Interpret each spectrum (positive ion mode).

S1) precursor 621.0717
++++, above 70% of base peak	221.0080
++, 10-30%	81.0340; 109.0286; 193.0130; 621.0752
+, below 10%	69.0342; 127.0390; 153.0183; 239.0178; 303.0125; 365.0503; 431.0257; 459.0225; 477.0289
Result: Best ion formula, uncertain: C26H21O18+. Retention 3.5 min.
Peaks: m/z 69.0342 C4H5O+; m/z 81.0340 C5H5O+; m/z 109.0286 C6H5O2+; m/z 153.0183 C7H5O4+; m/z 193.0130 C9H5O5+; m/z 239.0178 C10H7O7+; m/z 365.0503 C16H13O10+; m/z 431.0257 C19H11O12+; m/z 477.0289 C20H13O14+; m/z 621.0752 C26H21O18+ (precursor)

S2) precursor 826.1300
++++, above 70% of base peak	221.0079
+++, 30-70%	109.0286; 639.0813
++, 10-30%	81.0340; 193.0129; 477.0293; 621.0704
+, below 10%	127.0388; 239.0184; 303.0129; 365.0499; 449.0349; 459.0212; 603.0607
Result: Ion C33H32NO24+, likely [M+NH4]+ of C33H28O24; structure open. Retention 3.5 min.
Ranked candidates for C33H28O24 [M+NH4]+: 12% O=C(OC1OC(CO)C2OC(=O)C34CC(=O)C(O)(OC35C(=O)OC3C(O)COC35O)C3(O)Oc5c(O)c(O)cc(c5C34)C(=O)OC1C2O)c1cc(O)c(O)c(O)c1; 88% none of these
Peaks: m/z 81.0340 C5H5O+; m/z 109.0286 C6H5O2+; m/z 193.0129 C9H5O5+; m/z 239.0184 C10H7O7+; m/z 365.0499 C16H13O10+; m/z 449.0349 C19H13O13+; m/z 477.0293 C20H13O14+; m/z 603.0607 C26H19O17+; m/z 621.0704 C26H21O18+; m/z 639.0813 C26H23O19+

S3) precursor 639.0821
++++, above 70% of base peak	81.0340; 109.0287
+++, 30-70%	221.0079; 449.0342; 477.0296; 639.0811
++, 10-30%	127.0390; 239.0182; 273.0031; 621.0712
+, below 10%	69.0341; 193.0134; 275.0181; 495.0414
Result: The ion is best explained as C26H23O19+. Co-elutes with S2, which gives this ion as a fragment: possibly formed in the source. Retention 3.6 min.
Peaks: m/z 69.0341 C4H5O+; m/z 81.0340 C5H5O+; m/z 109.0287 C6H5O2+; m/z 193.0134 C9H5O5+; m/z 239.0182 C10H7O7+; m/z 275.0181 C13H7O7+; m/z 449.0342 C19H13O13+; m/z 477.0296 C20H13O14+; m/z 495.0414 C20H15O15+; m/z 621.0712 C26H21O18+ (H2O lost); m/z 639.0811 C26H23O19+ (precursor)

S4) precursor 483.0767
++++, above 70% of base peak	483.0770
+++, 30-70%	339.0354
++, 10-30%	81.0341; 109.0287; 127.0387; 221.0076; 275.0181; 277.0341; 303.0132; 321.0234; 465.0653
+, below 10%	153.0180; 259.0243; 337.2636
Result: Composition C20H19O14+; not identified further. Retention 3.6 min.
Peaks: m/z 81.0341 C5H5O+; m/z 109.0287 C6H5O2+; m/z 153.0180 C7H5O4+; m/z 259.0243 C13H7O6+; m/z 275.0181 C13H7O7+; m/z 277.0341 C13H9O7+; m/z 321.0234 C14H9O9+; m/z 339.0354 C14H11O10+; m/z 465.0653 C20H17O13+ (H2O lost); m/z 483.0770 C20H19O14+ (precursor)

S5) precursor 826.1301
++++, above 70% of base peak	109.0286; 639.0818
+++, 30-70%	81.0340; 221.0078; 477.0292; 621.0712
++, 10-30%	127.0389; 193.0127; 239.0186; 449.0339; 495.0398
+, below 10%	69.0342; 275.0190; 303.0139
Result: Ion C33H32NO24+, likely [M+NH4]+ of C33H28O24; structure open. Retention 3.6 min.
Ranked candidates for C33H28O24 [M+NH4]+: 12% O=C(OC1OC(CO)C2OC(=O)C34CC(=O)C(O)(OC35C(=O)OC3C(O)COC35O)C3(O)Oc5c(O)c(O)cc(c5C34)C(=O)OC1C2O)c1cc(O)c(O)c(O)c1; 88% none of these
Peaks: m/z 69.0342 C4H5O+; m/z 81.0340 C5H5O+; m/z 109.0286 C6H5O2+; m/z 193.0127 C9H5O5+; m/z 239.0186 C10H7O7+; m/z 275.0190 C13H7O7+; m/z 449.0339 C19H13O13+; m/z 477.0292 C20H13O14+; m/z 495.0398 C20H15O15+; m/z 621.0712 C26H21O18+; m/z 639.0818 C26H23O19+

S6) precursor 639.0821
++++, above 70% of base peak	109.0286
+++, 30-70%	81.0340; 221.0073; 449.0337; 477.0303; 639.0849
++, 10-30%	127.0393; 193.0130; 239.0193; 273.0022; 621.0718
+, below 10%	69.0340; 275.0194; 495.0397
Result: Level 4: C26H23O19+. Possibly an in-source product of S2. Retention 3.6 min.
Peaks: m/z 69.0340 C4H5O+; m/z 81.0340 C5H5O+; m/z 109.0286 C6H5O2+; m/z 193.0130 C9H5O5+; m/z 239.0193 C10H7O7+; m/z 275.0194 C13H7O7+; m/z 449.0337 C19H13O13+; m/z 477.0303 C20H13O14+; m/z 495.0397 C20H15O15+; m/z 621.0718 C26H21O18+ (H2O lost); m/z 639.0849 C26H23O19+ (precursor)

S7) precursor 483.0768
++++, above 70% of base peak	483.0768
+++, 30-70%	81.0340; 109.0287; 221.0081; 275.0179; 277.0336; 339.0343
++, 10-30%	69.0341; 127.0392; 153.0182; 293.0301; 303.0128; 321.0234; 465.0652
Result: Composition C20H19O14+; not identified further. Retention 3.6 min.
Peaks: m/z 69.0341 C4H5O+; m/z 81.0340 C5H5O+; m/z 109.0287 C6H5O2+; m/z 153.0182 C7H5O4+; m/z 275.0179 C13H7O7+; m/z 277.0336 C13H9O7+; m/z 293.0301 C13H9O8+; m/z 321.0234 C14H9O9+; m/z 339.0343 C14H11O10+; m/z 465.0652 C20H17O13+ (H2O lost); m/z 483.0768 C20H19O14+ (precursor)

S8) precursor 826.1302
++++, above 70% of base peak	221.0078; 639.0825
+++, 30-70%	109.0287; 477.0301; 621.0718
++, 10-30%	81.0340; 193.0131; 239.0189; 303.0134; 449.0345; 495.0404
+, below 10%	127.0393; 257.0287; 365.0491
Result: Ion C33H32NO24+, likely [M+NH4]+ of C33H28O24; structure open. Retention 3.6 min.
Ranked candidates for C33H28O24 [M+NH4]+: 12% O=C(OC1OC(CO)C2OC(=O)C34CC(=O)C(O)(OC35C(=O)OC3C(O)COC35O)C3(O)Oc5c(O)c(O)cc(c5C34)C(=O)OC1C2O)c1cc(O)c(O)c(O)c1; 88% none of these
Peaks: m/z 81.0340 C5H5O+; m/z 109.0287 C6H5O2+; m/z 193.0131 C9H5O5+; m/z 239.0189 C10H7O7+; m/z 257.0287 C10H9O8+; m/z 365.0491 C16H13O10+; m/z 449.0345 C19H13O13+; m/z 477.0301 C20H13O14+; m/z 495.0404 C20H15O15+; m/z 621.0718 C26H21O18+; m/z 639.0825 C26H23O19+

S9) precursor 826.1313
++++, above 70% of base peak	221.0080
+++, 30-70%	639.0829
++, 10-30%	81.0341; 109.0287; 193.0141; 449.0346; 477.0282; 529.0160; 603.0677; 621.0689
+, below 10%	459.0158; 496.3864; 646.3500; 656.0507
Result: Ion C33H32NO24+, likely [M+NH4]+ of C33H28O24; structure open. Retention 3.6 min.
Ranked candidates for C33H28O24 [M+NH4]+: 12% O=C(OC1OC(CO)C2OC(=O)C34CC(=O)C(O)(OC35C(=O)OC3C(O)COC35O)C3(O)Oc5c(O)c(O)cc(c5C34)C(=O)OC1C2O)c1cc(O)c(O)c(O)c1; 88% none of these
Peaks: m/z 81.0341 C5H5O+; m/z 109.0287 C6H5O2+; m/z 193.0141 C9H5O5+; m/z 449.0346 C19H13O13+; m/z 477.0282 C20H13O14+; m/z 529.0160 C12H17O23+; m/z 603.0677 C19H23O22+; m/z 639.0829 C26H23O19+

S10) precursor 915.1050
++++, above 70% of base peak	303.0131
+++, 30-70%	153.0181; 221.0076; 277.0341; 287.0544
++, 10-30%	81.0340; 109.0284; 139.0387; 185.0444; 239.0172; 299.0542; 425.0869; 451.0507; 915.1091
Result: Composition C39H31O26+; not identified further. Class: Tannins. Retention 3.6 min.
Peaks: m/z 81.0340 C5H5O+; m/z 109.0284 C6H5O2+; m/z 139.0387 C7H7O3+; m/z 153.0181 C7H5O4+; m/z 185.0444 C8H9O5+; m/z 277.0341 C13H9O7+; m/z 287.0544 C15H11O6+; m/z 299.0542 C16H11O6+; m/z 425.0869 C22H17O9+; m/z 451.0507 C19H15O13+; m/z 915.1091 C39H31O26+ (precursor)

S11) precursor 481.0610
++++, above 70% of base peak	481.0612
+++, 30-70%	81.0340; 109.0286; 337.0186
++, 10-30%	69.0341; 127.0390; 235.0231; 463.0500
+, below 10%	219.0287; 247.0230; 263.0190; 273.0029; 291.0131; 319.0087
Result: Composition C20H17O14+; not identified further. Retention 3.7 min.
Peaks: m/z 69.0341 C4H5O+; m/z 81.0340 C5H5O+; m/z 109.0286 C6H5O2+; m/z 219.0287 C11H7O5+; m/z 235.0231 C11H7O6+; m/z 247.0230 C12H7O6+; m/z 263.0190 C12H7O7+; m/z 291.0131 C13H7O8+; m/z 337.0186 C14H9O10+; m/z 463.0500 C20H15O13+ (H2O lost); m/z 481.0612 C20H17O14+ (precursor)

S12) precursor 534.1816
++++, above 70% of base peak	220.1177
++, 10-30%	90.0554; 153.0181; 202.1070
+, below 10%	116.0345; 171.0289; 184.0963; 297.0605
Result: Composition C22H32NO14+; not identified further. Retention 3.7 min.
Peaks: m/z 90.0554 C3H8NO2+; m/z 153.0181 C7H5O4+; m/z 184.0963 C9H14NO3+; m/z 202.1070 C9H16NO4+; m/z 220.1177 C9H18NO5+

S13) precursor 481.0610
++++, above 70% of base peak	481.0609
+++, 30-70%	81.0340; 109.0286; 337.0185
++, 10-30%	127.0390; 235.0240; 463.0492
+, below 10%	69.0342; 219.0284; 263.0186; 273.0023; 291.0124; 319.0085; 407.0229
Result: Composition C20H17O14+; not identified further. Retention 3.7 min.
Peaks: m/z 69.0342 C4H5O+; m/z 81.0340 C5H5O+; m/z 109.0286 C6H5O2+; m/z 219.0284 C11H7O5+; m/z 235.0240 C11H7O6+; m/z 263.0186 C12H7O7+; m/z 291.0124 C13H7O8+; m/z 337.0185 C14H9O10+; m/z 407.0229 C17H11O12+ (C3H6O2 lost); m/z 463.0492 C20H15O13+ (H2O lost); m/z 481.0609 C20H17O14+ (precursor)

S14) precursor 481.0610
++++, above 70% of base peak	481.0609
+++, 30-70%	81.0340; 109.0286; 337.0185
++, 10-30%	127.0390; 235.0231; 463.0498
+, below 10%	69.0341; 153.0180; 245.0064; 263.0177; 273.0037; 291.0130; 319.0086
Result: Composition C20H17O14+; not identified further. Class: Tannins. Retention 3.7 min.
Peaks: m/z 69.0341 C4H5O+; m/z 81.0340 C5H5O+; m/z 109.0286 C6H5O2+; m/z 153.0180 C7H5O4+; m/z 235.0231 C11H7O6+; m/z 263.0177 C12H7O7+; m/z 291.0130 C13H7O8+; m/z 337.0185 C14H9O10+; m/z 463.0498 C20H15O13+ (H2O lost); m/z 481.0609 C20H17O14+ (precursor)

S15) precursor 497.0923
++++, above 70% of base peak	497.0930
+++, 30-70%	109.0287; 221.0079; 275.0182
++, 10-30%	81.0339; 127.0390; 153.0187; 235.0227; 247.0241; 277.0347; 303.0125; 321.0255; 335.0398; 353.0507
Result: Composition C21H21O14+; not identified further. Retention 3.8 min.
Peaks: m/z 81.0339 C5H5O+; m/z 109.0287 C6H5O2+; m/z 153.0187 C7H5O4+; m/z 247.0241 C12H7O6+; m/z 275.0182 C13H7O7+; m/z 277.0347 C13H9O7+; m/z 335.0398 C15H11O9+; m/z 353.0507 C15H13O10+; m/z 497.0930 C21H21O14+ (precursor)

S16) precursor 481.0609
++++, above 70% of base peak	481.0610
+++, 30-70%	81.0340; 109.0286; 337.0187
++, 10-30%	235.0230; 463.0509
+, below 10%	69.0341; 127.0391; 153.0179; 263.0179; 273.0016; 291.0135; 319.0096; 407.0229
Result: Composition C20H17O14+; not identified further. Retention 3.8 min.
Peaks: m/z 69.0341 C4H5O+; m/z 81.0340 C5H5O+; m/z 109.0286 C6H5O2+; m/z 153.0179 C7H5O4+; m/z 235.0230 C11H7O6+; m/z 263.0179 C12H7O7+; m/z 291.0135 C13H7O8+; m/z 337.0187 C14H9O10+; m/z 407.0229 C17H11O12+ (C3H6O2 lost); m/z 463.0509 C20H15O13+ (H2O lost); m/z 481.0610 C20H17O14+ (precursor)

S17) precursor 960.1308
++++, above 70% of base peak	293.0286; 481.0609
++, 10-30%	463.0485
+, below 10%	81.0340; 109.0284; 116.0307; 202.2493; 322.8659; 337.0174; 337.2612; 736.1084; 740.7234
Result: Unassigned. Retention 3.8 min.

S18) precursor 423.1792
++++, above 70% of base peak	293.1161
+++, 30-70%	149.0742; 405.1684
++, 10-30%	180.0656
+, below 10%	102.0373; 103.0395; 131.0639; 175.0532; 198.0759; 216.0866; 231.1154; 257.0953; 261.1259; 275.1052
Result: Ion C17H31N2O8S+, likely [M+H]+ of C17H30N2O8S; structure open. Retention 3.8 min.
Ranked candidates for C17H30N2O8S [M+H]+: 11% CC(C)(CO)C(O)C(=O)NCCC(=O)NCCSC(=O)CC(O)CCC(=O)O; 5% CC(O)(CC(=O)O)CC(=O)SCCNC(=O)CCNC(=O)C(O)C(C)(C)CO (in silico); 84% none of these
Peaks: m/z 131.0639 C5H11N2S+; m/z 149.0742 C5H13N2OS+; m/z 180.0656 C9H10NO3+; m/z 231.1154 C10H19N2O2S+; m/z 293.1161 C11H21N2O5S+; m/z 405.1684 C17H29N2O7S+ (H2O lost)

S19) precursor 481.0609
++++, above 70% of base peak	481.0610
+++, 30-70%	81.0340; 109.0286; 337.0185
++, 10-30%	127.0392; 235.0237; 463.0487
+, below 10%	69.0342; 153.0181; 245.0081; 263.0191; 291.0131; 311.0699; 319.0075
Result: Composition C20H17O14+; not identified further. Retention 3.8 min.
Peaks: m/z 69.0342 C4H5O+; m/z 81.0340 C5H5O+; m/z 109.0286 C6H5O2+; m/z 153.0181 C7H5O4+; m/z 235.0237 C11H7O6+; m/z 263.0191 C12H7O7+; m/z 291.0131 C13H7O8+; m/z 337.0185 C14H9O10+; m/z 481.0610 C20H17O14+ (precursor)

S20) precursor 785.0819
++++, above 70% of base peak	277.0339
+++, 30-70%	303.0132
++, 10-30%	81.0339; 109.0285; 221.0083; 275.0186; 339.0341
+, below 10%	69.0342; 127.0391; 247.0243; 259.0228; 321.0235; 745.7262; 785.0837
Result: Composition C34H25O22+; not identified further. Retention 3.8 min.
Peaks: m/z 69.0342 C4H5O+; m/z 81.0339 C5H5O+; m/z 109.0285 C6H5O2+; m/z 247.0243 C12H7O6+; m/z 259.0228 C13H7O6+; m/z 275.0186 C13H7O7+; m/z 277.0339 C13H9O7+; m/z 321.0235 C14H9O9+; m/z 339.0341 C14H11O10+; m/z 785.0837 C34H25O22+ (precursor)

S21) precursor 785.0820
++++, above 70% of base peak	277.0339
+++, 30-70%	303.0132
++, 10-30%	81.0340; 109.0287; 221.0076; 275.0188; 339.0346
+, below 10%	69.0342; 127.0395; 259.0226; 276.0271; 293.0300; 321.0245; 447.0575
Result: Composition C34H25O22+; not identified further. Class: Tannins. Retention 3.8 min.
Peaks: m/z 69.0342 C4H5O+; m/z 81.0340 C5H5O+; m/z 109.0287 C6H5O2+; m/z 275.0188 C13H7O7+; m/z 277.0339 C13H9O7+; m/z 293.0300 C13H9O8+; m/z 321.0245 C14H9O9+; m/z 339.0346 C14H11O10+

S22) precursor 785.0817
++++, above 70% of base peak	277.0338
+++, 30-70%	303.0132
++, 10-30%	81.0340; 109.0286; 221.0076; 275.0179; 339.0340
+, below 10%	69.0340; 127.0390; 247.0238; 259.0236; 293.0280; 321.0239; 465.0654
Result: Composition C34H25O22+; not identified further. Retention 3.8 min.
Peaks: m/z 69.0340 C4H5O+; m/z 81.0340 C5H5O+; m/z 109.0286 C6H5O2+; m/z 259.0236 C13H7O6+; m/z 275.0179 C13H7O7+; m/z 277.0338 C13H9O7+; m/z 321.0239 C14H9O9+; m/z 339.0340 C14H11O10+

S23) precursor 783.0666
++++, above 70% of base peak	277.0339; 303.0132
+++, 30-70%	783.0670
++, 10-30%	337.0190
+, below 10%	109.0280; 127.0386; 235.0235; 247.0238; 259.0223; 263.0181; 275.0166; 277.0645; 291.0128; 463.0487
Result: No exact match. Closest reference: Pedunculagin, O=CC1OC(=O)c2cc(O)c(O)c(O)c2-c2c(cc(O)c(O)c2O)C(=O)OC1C1OC(=O)c2cc(O)c(O)c(O)c2-c2c(cc(O)c(O)c2O)C(=O)OCC1O ([M+H]+ 785.0832), shifted by -2.0157 (-H2). Likely C34H22O22, observed as [M+H]+. The scaffold is a hypothesis. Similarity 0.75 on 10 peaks. Retention 3.8 min.
Peaks: m/z 247.0238 C12H7O6+; m/z 277.0339 C13H9O7+; m/z 783.0670 C34H23O22+ (precursor)

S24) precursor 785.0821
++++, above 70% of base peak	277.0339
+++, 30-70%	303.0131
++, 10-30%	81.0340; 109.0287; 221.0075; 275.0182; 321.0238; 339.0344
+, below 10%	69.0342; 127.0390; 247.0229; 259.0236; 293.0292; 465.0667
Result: Composition C34H25O22+; not identified further. Class: Tannins. Retention 3.8 min.
Peaks: m/z 69.0342 C4H5O+; m/z 81.0340 C5H5O+; m/z 109.0287 C6H5O2+; m/z 259.0236 C13H7O6+; m/z 275.0182 C13H7O7+; m/z 277.0339 C13H9O7+; m/z 293.0292 C13H9O8+; m/z 321.0238 C14H9O9+; m/z 339.0344 C14H11O10+

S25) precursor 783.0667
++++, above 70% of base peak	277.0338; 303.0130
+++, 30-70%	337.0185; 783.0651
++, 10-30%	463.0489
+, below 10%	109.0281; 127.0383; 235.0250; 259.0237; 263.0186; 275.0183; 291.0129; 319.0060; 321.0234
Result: Composition C34H23O22+; not identified further. Retention 3.9 min.
Peaks: m/z 109.0281 C6H5O2+; m/z 263.0186 C12H7O7+; m/z 275.0183 C13H7O7+; m/z 277.0338 C13H9O7+; m/z 291.0129 C13H7O8+; m/z 337.0185 C14H9O10+; m/z 783.0651 C34H23O22+ (precursor)

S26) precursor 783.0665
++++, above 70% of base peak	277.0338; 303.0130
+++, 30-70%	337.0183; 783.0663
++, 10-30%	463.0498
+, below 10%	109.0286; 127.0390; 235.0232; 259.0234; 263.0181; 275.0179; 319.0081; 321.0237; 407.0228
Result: Composition C34H23O22+; not identified further. Retention 3.9 min.
Peaks: m/z 109.0286 C6H5O2+; m/z 275.0179 C13H7O7+; m/z 277.0338 C13H9O7+; m/z 337.0183 C14H9O10+; m/z 463.0498 C20H15O13+; m/z 783.0663 C34H23O22+ (precursor)

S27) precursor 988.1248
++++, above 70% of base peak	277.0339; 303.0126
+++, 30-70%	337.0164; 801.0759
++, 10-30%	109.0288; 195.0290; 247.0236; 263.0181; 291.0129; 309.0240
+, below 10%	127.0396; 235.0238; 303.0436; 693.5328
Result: Ion C41H34NO28+, likely [M+NH4]+ of C41H30O28; structure open. Retention 3.9 min.
Ranked candidates for C41H30O28 [M+NH4]+: 16% O=C(O)CC1C(=O)OC2C3COC(=O)c4cc(O)c(O)c(O)c4-c4c(cc(O)c(O)c4O)C(=O)OC2C(OC(=O)c2cc(O)c(O)c4c2C1C(O)(C(=O)O)O4)C(OC(=O)c1cc(O)c(O)c(O)c1)O3; 7% O=C1CC2(O)OC(=O)C(OC1=O)C2c1c(C(=O)OC2C(OC(=O)c3cc(O)c(O)c(O)c3)OC3COC(=O)c4cc(O)c(O)c(O)c4-c4c(cc(O)c(O)c4O)C(=O)OC2C3O)cc(O)c(O)c1O; 5% O=C(O)C=C(C(=O)OC1C2COC(=O)c3cc(O)c(O)c(O)c3-c3c(cc(O)c(O)c3O)C(=O)OC1C(O)C(OC(=O)c1cc(O)c(O)c(O)c1)O2)C1c2c(cc(O)c(O)c2O)C(=O)OC1C(=O)O; 4% O=C(O)CC1(O)C(=O)OC2C3COC(=O)c4cc(O)c(O)c(O)c4-c4c(cc(O)c(O)c4O)C(=O)OC2C(OC(=O)c2cc(O)c(O)c4c2C1C(O)C(=O)O4)C(OC(=O)c1cc(O)c(O)c(O)c1)O3; 3% O=C(O)CC12Oc3c(O)c(O)cc(C(=O)OC4C5COC(=O)c6cc(O)c(O)c(O)c6-c6c(cc(O)c(O)c6O)C(=O)OC4C(O)C(OC(=O)c4cc(O)c(O)c(O)c4)O5)c3C1C(C(=O)O)OC2=O; 65% none of these
Peaks: m/z 109.0288 C6H5O2+; m/z 195.0290 C9H7O5+; m/z 235.0238 C11H7O6+; m/z 247.0236 C12H7O6+; m/z 263.0181 C12H7O7+; m/z 277.0339 C13H9O7+; m/z 291.0129 C13H7O8+; m/z 309.0240 C13H9O9+; m/z 801.0759 C34H25O23+

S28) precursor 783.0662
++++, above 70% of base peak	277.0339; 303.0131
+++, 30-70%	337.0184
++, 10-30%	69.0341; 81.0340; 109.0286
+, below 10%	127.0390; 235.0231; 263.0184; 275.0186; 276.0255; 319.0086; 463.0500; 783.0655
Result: Composition C34H23O22+; not identified further. Retention 3.9 min.
Peaks: m/z 69.0341 C4H5O+; m/z 81.0340 C5H5O+; m/z 109.0286 C6H5O2+; m/z 235.0231 C11H7O6+; m/z 275.0186 C13H7O7+; m/z 277.0339 C13H9O7+; m/z 337.0184 C14H9O10+; m/z 463.0500 C20H15O13+; m/z 783.0655 C34H23O22+ (precursor)

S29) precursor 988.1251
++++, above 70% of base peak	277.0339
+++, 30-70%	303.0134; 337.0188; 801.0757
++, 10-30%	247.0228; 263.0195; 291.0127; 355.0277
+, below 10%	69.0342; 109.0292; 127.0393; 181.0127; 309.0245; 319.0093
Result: Ion C41H34NO28+, likely [M+NH4]+ of C41H30O28; structure open. Class: Tannins. Retention 3.9 min.
Ranked candidates for C41H30O28 [M+NH4]+: 16% O=C(O)CC1C(=O)OC2C3COC(=O)c4cc(O)c(O)c(O)c4-c4c(cc(O)c(O)c4O)C(=O)OC2C(OC(=O)c2cc(O)c(O)c4c2C1C(O)(C(=O)O)O4)C(OC(=O)c1cc(O)c(O)c(O)c1)O3; 7% O=C1CC2(O)OC(=O)C(OC1=O)C2c1c(C(=O)OC2C(OC(=O)c3cc(O)c(O)c(O)c3)OC3COC(=O)c4cc(O)c(O)c(O)c4-c4c(cc(O)c(O)c4O)C(=O)OC2C3O)cc(O)c(O)c1O; 5% O=C(O)C=C(C(=O)OC1C2COC(=O)c3cc(O)c(O)c(O)c3-c3c(cc(O)c(O)c3O)C(=O)OC1C(O)C(OC(=O)c1cc(O)c(O)c(O)c1)O2)C1c2c(cc(O)c(O)c2O)C(=O)OC1C(=O)O; 4% O=C(O)CC1(O)C(=O)OC2C3COC(=O)c4cc(O)c(O)c(O)c4-c4c(cc(O)c(O)c4O)C(=O)OC2C(OC(=O)c2cc(O)c(O)c4c2C1C(O)C(=O)O4)C(OC(=O)c1cc(O)c(O)c(O)c1)O3; 3% O=C(O)CC12Oc3c(O)c(O)cc(C(=O)OC4C5COC(=O)c6cc(O)c(O)c(O)c6-c6c(cc(O)c(O)c6O)C(=O)OC4C(O)C(OC(=O)c4cc(O)c(O)c(O)c4)O5)c3C1C(C(=O)O)OC2=O; 65% none of these
Peaks: m/z 69.0342 C4H5O+; m/z 109.0292 C6H5O2+; m/z 181.0127 C8H5O5+; m/z 247.0228 C12H7O6+; m/z 263.0195 C12H7O7+; m/z 277.0339 C13H9O7+; m/z 291.0127 C13H7O8+; m/z 309.0245 C13H9O9+; m/z 337.0188 C14H9O10+; m/z 801.0757 C34H25O23+

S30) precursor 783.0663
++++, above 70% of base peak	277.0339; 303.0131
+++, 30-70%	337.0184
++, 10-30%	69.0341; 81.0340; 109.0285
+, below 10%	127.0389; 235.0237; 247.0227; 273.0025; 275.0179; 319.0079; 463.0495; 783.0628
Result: Composition C34H23O22+; not identified further. Retention 3.9 min.
Peaks: m/z 69.0341 C4H5O+; m/z 81.0340 C5H5O+; m/z 109.0285 C6H5O2+; m/z 235.0237 C11H7O6+; m/z 247.0227 C12H7O6+; m/z 275.0179 C13H7O7+; m/z 277.0339 C13H9O7+; m/z 337.0184 C14H9O10+; m/z 463.0495 C20H15O13+; m/z 783.0628 C34H23O22+ (precursor)

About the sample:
Sample origin: Boswellia sacra
Mass spectrometer: Orbitrap Fusion
Setting: botanical garden, adult live plants
Material: flower
Dataset: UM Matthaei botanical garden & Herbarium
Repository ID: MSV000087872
